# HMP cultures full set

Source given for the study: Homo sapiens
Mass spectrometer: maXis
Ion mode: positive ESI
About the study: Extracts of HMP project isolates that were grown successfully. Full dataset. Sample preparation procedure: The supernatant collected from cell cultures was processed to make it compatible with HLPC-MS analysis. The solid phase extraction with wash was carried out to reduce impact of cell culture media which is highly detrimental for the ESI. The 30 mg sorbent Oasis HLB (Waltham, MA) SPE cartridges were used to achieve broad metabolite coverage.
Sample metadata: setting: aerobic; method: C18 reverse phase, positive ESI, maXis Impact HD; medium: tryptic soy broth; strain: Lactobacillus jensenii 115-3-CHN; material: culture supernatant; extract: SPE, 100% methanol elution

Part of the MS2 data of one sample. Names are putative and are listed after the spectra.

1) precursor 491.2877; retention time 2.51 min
119.049 2
120.081 3
136.076 26 C8H10NO+
137.080 2
229.156 100 C11H21N2O3+
230.159 12
235.145 11 C13H19N2O2+
263.141 5
344.183 4
2) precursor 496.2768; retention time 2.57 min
86.096 8 C5H12N+
141.066 3
143.117 3
169.061 4
171.113 4
183.077 5 C8H11N2O3+
183.149 28 C10H19N2O+
211.145 5 C11H19N2O2+
215.140 25 C10H19N2O3+
238.120 3
266.114 41
267.115 5
328.223 8 C16H30N3O4+ (C7H8N2O3 lost)
351.203 100
352.206 20
379.198 21 C18H27N4O5+ (C5H11NO2 lost)
380.199 3
450.271 4 C22H36N5O5+ (CH2O2 lost)
3) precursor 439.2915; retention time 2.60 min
86.096 41 C5H12N+
98.059 6 C5H8NO+
116.070 23 C5H10NO2+
126.055 3
183.149 56 C10H19N2O+
184.152 4
185.165 3
211.144 100 C11H19N2O2+
212.148 10
213.158 6 C11H21N2O2+
229.154 40 C11H21N2O3+
230.158 4
296.236 4
324.228 58 C17H30N3O3+ (C5H9NO2 lost)
325.230 9
326.207 34 C16H28N3O4+ (C6H11NO lost)
327.210 5
439.292 75 C22H39N4O5+ (precursor)
4) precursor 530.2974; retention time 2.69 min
120.081 8 C8H10N+
127.086 31 C6H11N2O+
128.091 2
132.101 2
155.081 29 C7H11N2O2+
229.155 100 C11H21N2O3+
230.159 12
274.156 4
284.138 5 C16H18N3O2+
302.149 10 C16H20N3O3+
376.222 7 C20H30N3O4+ (C7H10N2O2 lost)
399.204 4
530.297 12 C27H40N5O6+ (precursor)
5) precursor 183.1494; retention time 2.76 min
85.064 9 C5H9O+ (C5H10N2 lost)
156.138 100 C9H18NO+ (HCN lost)
157.142 11
172.974 2
183.148 21 C10H19N2O+ (precursor)
6) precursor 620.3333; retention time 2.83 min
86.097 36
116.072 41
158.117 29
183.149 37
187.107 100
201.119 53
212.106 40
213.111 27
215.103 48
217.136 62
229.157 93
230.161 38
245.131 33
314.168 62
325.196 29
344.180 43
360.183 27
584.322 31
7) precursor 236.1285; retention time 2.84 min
93.066 2
103.056 3
119.079 4
120.081 100 C8H10N+ phenylalanine immonium
121.086 12
151.083 2
155.039 2
165.988 2
166.086 83 C9H12NO2+ (C4H6O lost)
166.117 3
167.087 4
190.119 6
213.056 3
215.060 3
8) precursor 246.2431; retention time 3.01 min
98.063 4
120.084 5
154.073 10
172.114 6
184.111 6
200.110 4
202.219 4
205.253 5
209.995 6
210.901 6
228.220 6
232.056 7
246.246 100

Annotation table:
1 (491.2877): C25H39N4O6+; most likely C25H38N4O6 as [M+H]+. No structure assigned. Likely class: Carboxylic acids and derivatives.
Candidates for C25H38N4O6 [M+H]+, with the chance of each: tyrosyl-l-valyl-l-prolyl-l-leucine, CC(C)CC(NC(=O)C1CCCN1C(=O)C(NC(=O)C(N)Cc1ccc(O)cc1)C(C)C)C(=O)O: 0.46; CCC(C)C(NC(=O)C1CCCN1C(=O)C(NC(=O)C(N)Cc1ccc(O)cc1)C(C)C)C(=O)O (in silico): 0.09; not listed: 0.45
2 (496.2768): C23H38N5O7+; most likely C23H37N5O7 as [M+H]+. No structure assigned. Likely class: Polypeptides. (p = 0.96).
Candidates for C23H37N5O7 [M+H]+, with the chance of each: CCC(C)C(NC(=O)C1CCCN1C(=O)CNC(=O)C1CCC(=O)N1)C(=O)NC(C(=O)O)C(C)C (in silico): 0.15; CC(C)CC(NC(=O)C1CCCN1C(=O)CNC(=O)C1CCC(=O)N1)C(=O)NC(C(=O)O)C(C)C (in silico): 0.04; not listed: 0.81
3 (439.2915): C22H39N4O5+; most likely C22H38N4O5 as [M+H]+. No structure assigned.
Candidates for C22H38N4O5 [M+H]+, with the chance of each: CC(C)CC(N)C(=O)N1CCCC1C(=O)NC(CC(C)C)C(=O)N1CCCC1C(=O)O (in silico): 0.07; CCC(C)C(N)C(=O)N1CCCC1C(=O)NC(CC(C)C)C(=O)N1CCCC1C(=O)O (in silico): 0.04; CCC(C)C(NC(=O)C1CCCN1C(=O)C(N)CC(C)C)C(=O)N1CCCC1C(=O)O (in silico): 0.03; not listed: 0.86
4 (530.2974): C27H40N5O6+; most likely C27H39N5O6 as [M+H]+. No structure assigned. Likely class: Polypeptides.
Candidates for C27H39N5O6 [M+H]+, with the chance of each: CCC(C)C(NC(=O)C1CCCN1C(=O)C(Cc1ccccc1)NC(=O)C1CCCN1C(=O)CN)C(=O)O: 0.49; CC(C)CC(NC(=O)C1CCCN1C(=O)C(Cc1ccccc1)NC(=O)C1CCCN1C(=O)CN)C(=O)O: 0.21; not listed: 0.30
5 (183.1494): C10H19N2O+; most likely C10H18N2O as [M+H]+. No structure assigned.
6 (620.3333): Unassigned.
7 (236.1285): Level 2: Phe-C4:0 | C13H17NO3 | [M+H]+ | c1ccccc1CC(NC(=O)CCC)C(=O)O
8 (246.2431): No annotation.
